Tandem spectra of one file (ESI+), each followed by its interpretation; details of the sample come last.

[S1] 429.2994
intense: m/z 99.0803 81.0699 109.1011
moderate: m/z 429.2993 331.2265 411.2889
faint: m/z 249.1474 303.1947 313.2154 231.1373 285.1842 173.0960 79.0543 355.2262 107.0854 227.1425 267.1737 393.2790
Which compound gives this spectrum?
The ion is C27H41O4+. Estimated probability 1.00. tR 244 s.
Annotated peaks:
  429.2993: C27H41O4+ (precursor)
  411.2889: C27H39O3+ loss of H2O
  331.2265: C21H31O3+ loss of C6H10O
  313.2154: C21H29O2+
  303.1947: C19H27O3+
  285.1842: C19H25O2+
  249.1474: C15H21O3+
  231.1373: C15H19O2+
  173.0960: C12H13O+
  109.1011: C8H13+
  99.0803: C6H11O+
  81.0699: C6H9+

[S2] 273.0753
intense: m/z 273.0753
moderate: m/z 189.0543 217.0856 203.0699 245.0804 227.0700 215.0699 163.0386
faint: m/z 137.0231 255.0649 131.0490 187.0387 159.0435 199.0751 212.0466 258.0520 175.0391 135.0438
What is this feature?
Neutral formula C15H12O5 ([M+H]+); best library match 7-methoxy-8-(3-methyl-5-oxo-2H-furan-4-yl)chromen-2-one, SMILES COc1ccc2ccc(=O)oc2c1C1=C(C)COC1=O. Compound class: Phenylpropanoids and polyketides / Coumarins and derivatives. tR 232 s.
Annotated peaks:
  273.0753: C15H13O5+ (precursor)
  255.0649: C15H11O4+ loss of H2O
  245.0804: C14H13O4+ loss of CO
  227.0700: C14H11O3+ loss of CH2O2
  217.0856: C13H13O3+ loss of C2O2
  215.0699: C13H11O3+ loss of C2H2O2
  203.0699: C12H11O3+ loss of C3H2O2
  199.0751: C13H11O2+ loss of C2H2O3
  189.0543: C11H9O3+ loss of C4H4O2
  187.0387: C11H7O3+ loss of C4H6O2
  175.0391: C10H7O3+ (*c1c(OC)ccc2ccc(=O)oc12)
  163.0386: C9H7O3+
  159.0435: C10H7O2+
  137.0231: C7H5O3+
  131.0490: C9H7O+

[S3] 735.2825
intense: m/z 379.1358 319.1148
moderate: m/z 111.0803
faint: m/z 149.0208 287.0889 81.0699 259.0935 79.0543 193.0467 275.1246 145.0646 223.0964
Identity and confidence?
The ion is C34H48NaO16+. Estimated probability 1.00. tR 243 s.
Annotated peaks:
  379.1358: C17H24NaO8+
  319.1148: C15H20NaO6+
  149.0208: C6H6NaO3+
  111.0803: C7H11O+

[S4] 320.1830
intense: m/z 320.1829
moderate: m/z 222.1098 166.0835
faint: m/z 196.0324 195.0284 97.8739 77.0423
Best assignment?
C16H27NNaO4+; most likely C16H27NO4 as [M+Na]+. No structure assigned. Estimated probability 0.95. tR 261 s.
Annotated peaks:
  320.1829: C16H27NNaO4+ (precursor)
  222.1098: C10H17NNaO3+ loss of C6H10O
  166.0835: C7H13NNaO2+

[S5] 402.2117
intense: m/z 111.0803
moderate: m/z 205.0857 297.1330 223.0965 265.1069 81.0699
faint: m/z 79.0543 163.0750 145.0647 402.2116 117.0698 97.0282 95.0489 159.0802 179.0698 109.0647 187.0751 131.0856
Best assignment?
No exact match. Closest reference: [(E)-3-acetyloxy-7-hydroxy-6-methoxy-7-(6-oxo-2,3-dihydropyran-2-yl)hept-4-en-2-yl] acetate, COC(C=CC(OC(C)=O)C(C)OC(C)=O)C(O)C1CC=CC(=O)O1 ([M+NH4]+ 374.1809), shifted by +28.0313 (+C2H4). 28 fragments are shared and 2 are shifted. Formula C19H28O8, [M+NH4]+. Treat the relationship as a lead only. tR 241 s.
Annotated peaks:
  402.2116: C19H32NO8+ (precursor)
  297.1330: C15H21O6+
  223.0965: C12H15O4+
  205.0857: C12H13O3+
  187.0751: C12H11O2+
  179.0698: C10H11O3+
  163.0750: C10H11O2+
  159.0802: C11H11O+
  145.0647: C10H9O+
  131.0856: C10H11+
  117.0698: C9H9+
  111.0803: C7H11O+
  109.0647: C7H9O+
  97.0282: C5H5O2+
  95.0489: C6H7O+
  81.0699: C6H9+
  79.0543: C6H7+

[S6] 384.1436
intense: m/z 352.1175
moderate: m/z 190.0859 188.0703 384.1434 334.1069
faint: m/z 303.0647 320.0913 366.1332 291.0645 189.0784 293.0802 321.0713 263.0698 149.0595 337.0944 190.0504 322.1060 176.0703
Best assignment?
Rhoeadine, C21H21NO6, [M+H]+, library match (level 2). SMILES COC1OC2c3cc4c(cc3CCN(C)C2c2ccc3c(c21)OCO3)OCO4. Class: Rhoeadine alkaloids. tR 235 s.
Annotated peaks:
  384.1434: C21H22NO6+ (precursor)
  366.1332: C21H20NO5+ loss of H2O
  352.1175: C20H18NO5+ loss of CH4O
  334.1069: C20H16NO4+ loss of CH6O2
  322.1060: C19H16NO4+ loss of C2H6O2
  320.0913: C19H14NO4+ loss of C2H8O2
  303.0647: C19H11O4+ loss of C2H11NO2
  293.0802: C18H13O4+ loss of C3H9NO2
  291.0645: C18H11O4+ loss of C3H11NO2
  263.0698: C17H11O3+
  190.0859: C11H12NO2+
  190.0504: C10H8NO3+
  188.0703: C11H10NO2+
  176.0703: C10H10NO2+
  149.0595: C9H9O2+

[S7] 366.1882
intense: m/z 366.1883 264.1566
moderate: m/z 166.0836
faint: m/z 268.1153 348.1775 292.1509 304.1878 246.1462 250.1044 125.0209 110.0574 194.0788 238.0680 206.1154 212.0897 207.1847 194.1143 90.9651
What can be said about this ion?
[M+Na]+ of 3-hydroxy-6-[[(E)-3-hydroxy-2,4-dimethylhept-4-enoyl]amino]-2,4-dimethyl-5-oxohexanoic acid (C17H29NO6); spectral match. CCC=C(C)C(O)C(C)C(=O)NCC(=O)C(C)C(O)C(C)C(=O)O. (Organic acids and derivatives > Hydroxy acids and derivatives). tR 253 s.
Annotated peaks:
  366.1883: C17H29NNaO6+ (precursor)
  348.1775: C17H27NNaO5+ loss of H2O
  292.1509: C14H23NNaO4+ loss of C3H6O2
  268.1153: C11H19NNaO5+ loss of C6H10O
  264.1566: C13H23NNaO3+
  250.1044: C11H17NNaO4+
  246.1462: C13H21NNaO2+
  238.0680: C9H13NNaO5+
  212.0897: C8H15NNaO4+
  206.1154: C10H17NNaO2+
  194.0788: C8H13NNaO3+
  166.0836: C7H13NNaO2+
  125.0209: C4H6NaO3+
  110.0574: C4H9NNaO+

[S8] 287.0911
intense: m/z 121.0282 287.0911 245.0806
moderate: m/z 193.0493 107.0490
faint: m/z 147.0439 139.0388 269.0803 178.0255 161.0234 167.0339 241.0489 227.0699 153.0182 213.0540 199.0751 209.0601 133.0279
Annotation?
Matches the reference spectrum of licochalcone B. Formula C16H14O5, ion [M+H]+, structure COc1c(C=CC(=O)c2ccc(O)cc2)ccc(O)c1O. Belongs to Phenylpropanoids and polyketides > Linear 1,3-diarylpropanoids. tR 266 s.
Annotated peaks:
  287.0911: C16H15O5+ (precursor)
  269.0803: C16H13O4+ loss of H2O
  245.0806: C14H13O4+ loss of C2H2O
  227.0699: C14H11O3+ loss of C2H4O2
  193.0493: C10H9O4+ (*C(=O)C=Cc1ccc(O)c(O)c1OC)
  167.0339: C8H7O4+
  161.0234: C9H5O3+
  147.0439: C9H7O2+ coumaroyl acylium
  139.0388: C7H7O3+ (*c1ccc(O)c(O)c1OC)
  121.0282: C7H5O2+ (*C(=O)c1ccc(O)cc1)
  107.0490: C7H7O+

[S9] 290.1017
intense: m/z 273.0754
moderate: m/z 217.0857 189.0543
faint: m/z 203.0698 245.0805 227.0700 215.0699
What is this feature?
C15H16NO5+; most likely C15H12O5 as [M+NH4]+. No structure assigned. Class: Coumarins and derivatives. Estimated probability 0.95. tR 232 s.
Annotated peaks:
  273.0754: C15H13O5+ loss of NH3
  245.0805: C14H13O4+ loss of CH3NO
  227.0700: C14H11O3+ loss of CH5NO2
  217.0857: C13H13O3+ loss of C2H3NO2
  215.0699: C13H11O3+ loss of C2H5NO2
  203.0698: C12H11O3+ loss of C3H5NO2
  189.0543: C11H9O3+
Structure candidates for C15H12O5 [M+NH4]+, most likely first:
  7-methoxy-8-(3-methyl-5-oxo-2H-furan-4-yl)chromen-2-one, COc1ccc2ccc(=O)oc2c1C1=C(C)COC1=O, p=0.39
  7-methoxy-8-(4-methyl-5-oxo-2H-furan-3-yl)chromen-2-one, COc1ccc2ccc(=O)oc2c1C1=C(C)C(=O)OC1, p=0.18
  7-methoxy-6-(4-methyl-5-oxo-2H-furan-2-yl)chromen-2-one, COc1cc2oc(=O)ccc2cc1C1C=C(C)C(=O)O1, p=0.04
  something else, p=0.39

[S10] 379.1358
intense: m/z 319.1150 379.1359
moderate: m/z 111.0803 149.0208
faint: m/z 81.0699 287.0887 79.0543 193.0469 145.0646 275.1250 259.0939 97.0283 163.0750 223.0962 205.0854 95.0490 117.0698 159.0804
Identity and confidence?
The ion is C17H24NaO8+. Class: Carboxylic acids and derivatives. Estimated probability 0.99. tR 241 s.
Annotated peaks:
  379.1359: C17H24NaO8+ (precursor)
  319.1150: C15H20NaO6+ loss of C2H4O2
  287.0887: C14H16NaO5+ loss of C3H8O3
  149.0208: C6H6NaO3+
  111.0803: C7H11O+
  81.0699: C6H9+
  79.0543: C6H7+

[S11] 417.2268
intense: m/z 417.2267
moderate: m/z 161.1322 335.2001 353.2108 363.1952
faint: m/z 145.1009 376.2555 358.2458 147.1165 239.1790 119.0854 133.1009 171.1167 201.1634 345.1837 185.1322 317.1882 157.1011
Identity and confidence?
The ion is C24H33O6+. Class: Steroids and steroid derivatives. Estimated probability 1.00. tR 238 s.
Annotated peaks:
  417.2267: C24H33O6+ (precursor)
  363.1952: C24H27O3+ loss of 3 H2O
  353.2108: C23H29O3+ loss of CH2O2 + H2O
  345.1837: C24H25O2+ loss of H8O4
  335.2001: C23H27O2+ loss of CH6O4
  239.1790: C18H23+
  201.1634: C15H21+
  185.1322: C14H17+
  171.1167: C13H15+
  161.1322: C12H17+
  157.1011: C12H13+
  147.1165: C11H15+
  145.1009: C11H13+
  133.1009: C10H13+
  119.0854: C9H11+

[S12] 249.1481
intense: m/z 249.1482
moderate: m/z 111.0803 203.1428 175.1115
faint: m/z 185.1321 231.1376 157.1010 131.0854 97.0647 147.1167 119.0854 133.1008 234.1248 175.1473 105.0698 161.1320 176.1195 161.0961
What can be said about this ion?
C15H21O3+; most likely C15H20O3 as [M+H]+. No structure assigned. Class: Prenol lipids. Estimated probability 0.99. tR 233 s.
Annotated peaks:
  249.1482: C15H21O3+ (precursor)
  231.1376: C15H19O2+ loss of H2O
  203.1428: C14H19O+ loss of CH2O2
  185.1321: C14H17+ loss of CH2O2 + H2O
  175.1473: C13H19+ loss of C2H2O3
  175.1115: C12H15O+ loss of C3H6O2
  161.1320: C12H17+ loss of C3H4O3
  161.0961: C11H13O+ loss of C4H8O2
  157.1010: C12H13+ loss of C3H8O3
  147.1167: C11H15+
  133.1008: C10H13+
  131.0854: C10H11+
  119.0854: C9H11+
  111.0803: C7H11O+
  105.0698: C8H9+
  97.0647: C6H9O+
Structure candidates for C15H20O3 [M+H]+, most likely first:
  3-Oxoalloalantolactone, CC1=C2CC3C(CC2(C)CCC1=O)OC(=O)C3C, p=0.07
  CC1CC2OC(=O)C(C)C2CC2(C)CC(=O)C=C12, p=0.03
  something else, p=0.90

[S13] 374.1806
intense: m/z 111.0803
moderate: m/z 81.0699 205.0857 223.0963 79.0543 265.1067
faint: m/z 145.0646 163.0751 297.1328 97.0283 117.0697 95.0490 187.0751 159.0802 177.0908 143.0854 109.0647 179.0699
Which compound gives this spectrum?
C17H24O8, seen as [M+NH4]+. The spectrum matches [(E)-3-acetyloxy-7-hydroxy-6-methoxy-7-(6-oxo-2,3-dihydropyran-2-yl)hept-4-en-2-yl] acetate, COC(C=CC(OC(C)=O)C(C)OC(C)=O)C(O)C1CC=CC(=O)O1 (MSI level 2). Belongs to Organic acids and derivatives > Carboxylic acids and derivatives. tR 242 s.
Annotated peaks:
  297.1328: C15H21O6+ loss of C2H7NO2
  265.1067: C14H17O5+
  223.0963: C12H15O4+
  205.0857: C12H13O3+
  187.0751: C12H11O2+
  179.0699: C10H11O3+
  177.0908: C11H13O2+
  163.0751: C10H11O2+
  159.0802: C11H11O+
  145.0646: C10H9O+
  143.0854: C11H11+
  117.0697: C9H9+
  111.0803: C7H11O+
  109.0647: C7H9O+
  97.0283: C5H5O2+ (*C1CC=CC(=O)O1)
  95.0490: C6H7O+
  81.0699: C6H9+
  79.0543: C6H7+

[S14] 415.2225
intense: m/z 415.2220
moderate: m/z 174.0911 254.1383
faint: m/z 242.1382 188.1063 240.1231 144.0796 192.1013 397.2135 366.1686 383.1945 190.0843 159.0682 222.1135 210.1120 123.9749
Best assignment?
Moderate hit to Methyle reserpate, COC(=O)C1C2CC3c4[nH]c5cc(OC)ccc5c4CCN3CC2CC(O)C1OC; C23H30N2O5 as [M+H]+. The formula is firmer than the structure. Belongs to Alkaloids and derivatives / Yohimbine alkaloids. tR 236 s.
Annotated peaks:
  415.2220: C23H31N2O5+ (precursor)
  254.1383: C13H20NO4+
  242.1382: C12H20NO4+
  240.1231: C12H18NO4+
  210.1120: C11H16NO3+
  192.1013: C11H14NO2+
  188.1063: C12H14NO+
  174.0911: C11H12NO+

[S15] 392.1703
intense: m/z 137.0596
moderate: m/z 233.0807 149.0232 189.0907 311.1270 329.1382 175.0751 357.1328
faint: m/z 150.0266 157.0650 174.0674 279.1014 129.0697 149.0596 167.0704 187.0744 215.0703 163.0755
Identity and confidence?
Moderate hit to Nortrachelogenin, COc1cc(CC2COC(=O)C2(O)Cc2ccc(O)c(OC)c2)ccc1O; C20H22O7 as [M+NH4]+. The formula is firmer than the structure. Class: Lignans, neolignans and related compounds / Furanoid lignans. tR 258 s.
Annotated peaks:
  357.1328: C20H21O6+ loss of H2O + NH3
  329.1382: C19H21O5+ loss of CH5NO2
  311.1270: C19H19O4+ loss of CH7NO3
  279.1014: C18H15O3+
  233.0807: C13H13O4+
  189.0907: C12H13O2+
  187.0744: C12H11O2+
  175.0751: C11H11O2+
  163.0755: C10H11O2+
  157.0650: C11H9O+
  149.0596: C9H9O2+
  137.0596: C8H9O2+
  129.0697: C10H9+

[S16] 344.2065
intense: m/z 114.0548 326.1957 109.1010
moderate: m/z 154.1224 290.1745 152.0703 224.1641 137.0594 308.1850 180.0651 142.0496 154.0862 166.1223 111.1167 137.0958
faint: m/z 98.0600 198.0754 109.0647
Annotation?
C17H29NO6, [M+H]+: 3-hydroxy-6-[[(E)-3-hydroxy-2,4-dimethylhept-4-enoyl]amino]-2,4-dimethyl-5-oxohexanoic acid or an isomer (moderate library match). CCC=C(C)C(O)C(C)C(=O)NCC(=O)C(C)C(O)C(C)C(=O)O. Compound class: Organic acids and derivatives > Hydroxy acids and derivatives. tR 254 s.
Annotated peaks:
  326.1957: C17H28NO5+ loss of H2O
  308.1850: C17H26NO4+ loss of 2 H2O
  290.1745: C17H24NO3+ loss of 3 H2O
  224.1641: C13H22NO2+
  198.0754: C9H12NO4+
  180.0651: C9H10NO3+
  166.1223: C10H16NO+
  154.1224: C9H16NO+
  154.0862: C8H12NO2+
  152.0703: C8H10NO2+
  142.0496: C6H8NO3+
  137.0958: C9H13O+
  137.0594: C8H9O2+
  114.0548: C5H8NO2+
  111.1167: C8H15+
  109.1010: C8H13+
  109.0647: C7H9O+
  98.0600: C5H8NO+

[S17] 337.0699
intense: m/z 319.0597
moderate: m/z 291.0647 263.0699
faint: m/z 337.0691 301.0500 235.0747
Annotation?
The ion is C19H13O6+. Estimated probability 1.00. tR 252 s.
Annotated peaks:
  337.0691: C19H13O6+ (precursor)
  319.0597: C19H11O5+ loss of H2O
  291.0647: C18H11O4+ loss of CH2O2
  263.0699: C17H11O3+ loss of C2H2O3

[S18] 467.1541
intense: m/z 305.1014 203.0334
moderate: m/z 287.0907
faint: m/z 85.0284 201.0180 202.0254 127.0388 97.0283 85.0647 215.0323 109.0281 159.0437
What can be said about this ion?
C22H27O11+; most likely C22H26O11 as [M+H]+. No structure assigned. Class: Coumarins and derivatives. Estimated probability 1.00. tR 238 s.
Annotated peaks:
  305.1014: C16H17O6+
  287.0907: C16H15O5+
  203.0334: C11H7O4+
  85.0284: C4H5O2+
Structure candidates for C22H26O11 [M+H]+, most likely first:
  CC(C)(OC1OC(CO)C(O)C(O)C1O)C(O)COc1c2ccoc2cc2oc(=O)ccc12, p=0.27
  CC(C)(OC1OC(CO)C(O)C(O)C1O)C(O)COc1c2occc2cc2ccc(=O)oc12, p=0.04
  something else, p=0.69

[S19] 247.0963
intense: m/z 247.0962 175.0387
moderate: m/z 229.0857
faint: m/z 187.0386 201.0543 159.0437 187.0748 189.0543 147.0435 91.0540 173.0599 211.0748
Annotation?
C14H15O4+; most likely C14H14O4 as [M+H]+. No structure assigned. Class: Coumarins and derivatives. Estimated probability 0.99. tR 254 s.
Annotated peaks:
  247.0962: C14H15O4+ (precursor)
  229.0857: C14H13O3+ loss of H2O
  201.0543: C12H9O3+ loss of C2H6O
  187.0748: C12H11O2+ loss of C2H4O2
  187.0386: C11H7O3+ loss of C3H8O
  175.0387: C10H7O3+ loss of C4H8O
  159.0437: C10H7O2+ loss of C4H8O2
Structure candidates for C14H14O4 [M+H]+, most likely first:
  CC1(C)Oc2ccc3ccc(=O)oc3c2CC1O, p=0.28
  columbianetin, CC(C)(O)C1Cc2c(ccc3ccc(=O)oc23)O1, p=0.14
  CC1(CO)CCc2c(ccc3ccc(=O)oc23)O1, p=0.11
  CC(CO)C1Cc2c(ccc3ccc(=O)oc23)O1 (in silico), p=0.08
  CC1(C)OC1Cc1c(O)ccc2ccc(=O)oc12, p=0.03
  something else, p=0.36

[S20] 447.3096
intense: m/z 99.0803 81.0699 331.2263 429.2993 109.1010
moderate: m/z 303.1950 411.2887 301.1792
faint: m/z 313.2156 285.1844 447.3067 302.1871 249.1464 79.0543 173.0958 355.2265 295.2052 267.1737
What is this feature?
C27H44O6, seen as [M+H-H2O]+. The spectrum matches Ecdysone, OC1CC2C(=O)C=C3C(CCC4(C)C(C(C)C(O)CCC(C)(C)O)CCC34O)C2(C)CC1O (MSI level 2). Belongs to Lipids and lipid-like molecules / Steroids and steroid derivatives. tR 243 s.
Annotated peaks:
  447.3067: C27H43O5+ (precursor)
  429.2993: C27H41O4+ loss of H2O
  411.2887: C27H39O3+ loss of 2 H2O
  331.2263: C21H31O3+
  313.2156: C21H29O2+
  303.1950: C19H27O3+
  301.1792: C19H25O3+
  285.1844: C19H25O2+
  173.0958: C12H13O+
  109.1010: C8H13+
  99.0803: C6H11O+
  81.0699: C6H9+
  79.0543: C6H7+

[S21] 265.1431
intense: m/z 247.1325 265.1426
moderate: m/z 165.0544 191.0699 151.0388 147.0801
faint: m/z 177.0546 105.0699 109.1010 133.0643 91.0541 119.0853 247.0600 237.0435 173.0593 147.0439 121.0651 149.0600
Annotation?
The ion is C15H21O4+. Estimated probability 1.00. tR 253 s.
Annotated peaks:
  265.1426: C15H21O4+ (precursor)
  247.1325: C15H19O3+ loss of H2O
  191.0699: C11H11O3+ loss of C4H10O
  177.0546: C10H9O3+ loss of C5H12O
  165.0544: C9H9O3+
  151.0388: C8H7O3+
  147.0801: C10H11O+
  133.0643: C9H9O+
  119.0853: C9H11+
  109.1010: C8H13+
  105.0699: C8H9+
  91.0541: C7H7+

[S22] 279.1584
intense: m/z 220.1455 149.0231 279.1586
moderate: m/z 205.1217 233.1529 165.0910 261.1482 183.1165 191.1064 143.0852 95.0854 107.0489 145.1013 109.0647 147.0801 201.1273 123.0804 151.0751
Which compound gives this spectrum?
The ion is C16H23O4+. Estimated probability 0.99. tR 236 s.
Annotated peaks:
  279.1586: C16H23O4+ (precursor)
  261.1482: C16H21O3+ loss of H2O
  233.1529: C15H21O2+ loss of CH2O2
  220.1455: C14H20O2+•
  205.1217: C13H17O2+ loss of C3H6O2
  201.1273: C14H17O+ loss of C2H6O3
  191.1064: C12H15O2+ loss of C4H8O2
  183.1165: C14H15+ loss of C2H8O4
  165.0910: C10H13O2+
  151.0751: C9H11O2+
  149.0231: C8H5O3+
  147.0801: C10H11O+
  145.1013: C11H13+
  143.0852: C11H11+
  123.0804: C8H11O+
  109.0647: C7H9O+
  107.0489: C7H7O+
  95.0854: C7H11+

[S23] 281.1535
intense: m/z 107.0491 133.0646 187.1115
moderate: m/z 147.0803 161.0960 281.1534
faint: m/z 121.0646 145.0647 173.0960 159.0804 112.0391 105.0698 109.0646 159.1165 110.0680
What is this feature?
The ion is C19H21O2+. Estimated probability 0.98. tR 262 s.
Annotated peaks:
  281.1534: C19H21O2+ (precursor)
  187.1115: C13H15O+ loss of C6H6O
  161.0960: C11H13O+
  147.0803: C10H11O+
  145.0647: C10H9O+
  133.0646: C9H9O+
  121.0646: C8H9O+
  107.0491: C7H7O+

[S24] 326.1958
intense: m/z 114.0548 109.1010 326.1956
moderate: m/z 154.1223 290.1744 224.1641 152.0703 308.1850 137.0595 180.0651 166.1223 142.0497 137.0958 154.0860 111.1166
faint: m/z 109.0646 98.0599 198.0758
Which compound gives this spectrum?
The ion is C17H28NO5+. Estimated probability 1.00. tR 253 s.
Annotated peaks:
  326.1956: C17H28NO5+ (precursor)
  308.1850: C17H26NO4+ loss of H2O
  290.1744: C17H24NO3+ loss of 2 H2O
  224.1641: C13H22NO2+
  198.0758: C9H12NO4+
  180.0651: C9H10NO3+
  166.1223: C10H16NO+
  154.1223: C9H16NO+
  154.0860: C8H12NO2+
  152.0703: C8H10NO2+
  142.0497: C6H8NO3+
  137.0958: C9H13O+
  137.0595: C8H9O2+
  114.0548: C5H8NO2+
  111.1166: C8H15+
  109.1010: C8H13+
  109.0646: C7H9O+
  98.0599: C5H8NO+

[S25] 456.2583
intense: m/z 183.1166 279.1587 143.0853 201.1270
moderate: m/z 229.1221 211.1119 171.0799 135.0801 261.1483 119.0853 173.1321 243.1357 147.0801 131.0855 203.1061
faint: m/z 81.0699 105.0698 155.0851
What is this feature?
C23H38NO8+; most likely C23H34O8 as [M+NH4]+. No structure assigned. Class: Prenol lipids. Estimated probability 0.99. tR 231 s.
Annotated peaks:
  279.1587: C16H23O4+
  261.1483: C16H21O3+
  229.1221: C15H17O2+
  211.1119: C15H15O+
  203.1061: C13H15O2+
  201.1270: C14H17O+
  183.1166: C14H15+
  173.1321: C13H17+
  171.0799: C12H11O+
  155.0851: C12H11+
  147.0801: C10H11O+
  143.0853: C11H11+
  135.0801: C9H11O+
  131.0855: C10H11+
  119.0853: C9H11+
  105.0698: C8H9+
  81.0699: C6H9+

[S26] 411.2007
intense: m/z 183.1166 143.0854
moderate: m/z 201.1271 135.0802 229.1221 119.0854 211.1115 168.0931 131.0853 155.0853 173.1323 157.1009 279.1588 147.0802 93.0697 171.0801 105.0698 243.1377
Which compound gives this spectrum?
C21H30O8, [M+H]+, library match (level 2). SMILES C=CC1(C)CC(OC(=O)C(=C)C(O)CO)C(C(=C)C(=O)OC)C(O)C1C(=C)CO. Belongs to Lipids and lipid-like molecules > Prenol lipids. tR 232 s.
Annotated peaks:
  229.1221: C15H17O2+
  211.1115: C15H15O+
  201.1271: C14H17O+
  183.1166: C14H15+
  173.1323: C13H17+
  171.0801: C12H11O+
  168.0931: C13H12+•
  157.1009: C12H13+
  155.0853: C12H11+
  147.0802: C10H11O+
  143.0854: C11H11+
  135.0802: C9H11O+
  131.0853: C10H11+
  119.0854: C9H11+
  105.0698: C8H9+
  93.0697: C7H9+

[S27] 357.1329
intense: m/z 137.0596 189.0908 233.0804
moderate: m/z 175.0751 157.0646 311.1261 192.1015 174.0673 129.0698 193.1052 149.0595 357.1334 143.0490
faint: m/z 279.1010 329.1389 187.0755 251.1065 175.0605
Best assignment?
The ion is C20H21O6+. Estimated probability 1.00. tR 258 s.
Annotated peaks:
  357.1334: C20H21O6+ (precursor)
  329.1389: C19H21O5+ loss of CO
  279.1010: C18H15O3+ loss of C2H6O3
  251.1065: C17H15O2+
  233.0804: C13H13O4+
  189.0908: C12H13O2+
  187.0755: C12H11O2+
  175.0751: C11H11O2+
  175.0605: C7H11O5+
  174.0673: C11H10O2+•
  157.0646: C11H9O+
  149.0595: C9H9O2+
  143.0490: C10H7O+
  137.0596: C8H9O2+
  129.0698: C10H9+

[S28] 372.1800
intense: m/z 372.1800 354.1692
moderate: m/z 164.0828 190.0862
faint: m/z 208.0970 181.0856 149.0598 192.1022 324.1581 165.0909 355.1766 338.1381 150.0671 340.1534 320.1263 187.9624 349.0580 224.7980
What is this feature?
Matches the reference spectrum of Corynoxidine. Formula C21H25NO5, ion [M+H]+, structure COc1cc2c(cc1OC)C1Cc3ccc(OC)c(OC)c3C[N+]1([O-])CC2. Belongs to Protoberberine alkaloids and derivatives. tR 251 s.
Annotated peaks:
  372.1800: C21H26NO5+ (precursor)
  355.1766: C21H25NO4+•
  354.1692: C21H24NO4+ loss of H2O
  340.1534: C20H22NO4+ loss of CH4O
  324.1581: C20H22NO3+ loss of CH4O2
  208.0970: C11H14NO3+
  192.1022: C11H14NO2+
  190.0862: C11H12NO2+
  181.0856: C10H13O3+
  165.0909: C10H13O2+
  164.0828: C10H12O2+•

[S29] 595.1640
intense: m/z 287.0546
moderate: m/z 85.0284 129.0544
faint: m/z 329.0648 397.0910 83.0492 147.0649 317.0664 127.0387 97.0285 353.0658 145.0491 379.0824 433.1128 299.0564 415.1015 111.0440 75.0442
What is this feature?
The ion is C27H31O15+. Class: Flavonoids. Estimated probability 1.00. tR 245 s.
Annotated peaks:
  397.0910: C21H17O8+
  329.0648: C17H13O7+
  287.0546: C15H11O6+
  129.0544: C6H9O3+
  85.0284: C4H5O2+

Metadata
Instrument: Q Exactive
Material: NIH natural product standard mixture
Treatment: post-column water (control)
Project: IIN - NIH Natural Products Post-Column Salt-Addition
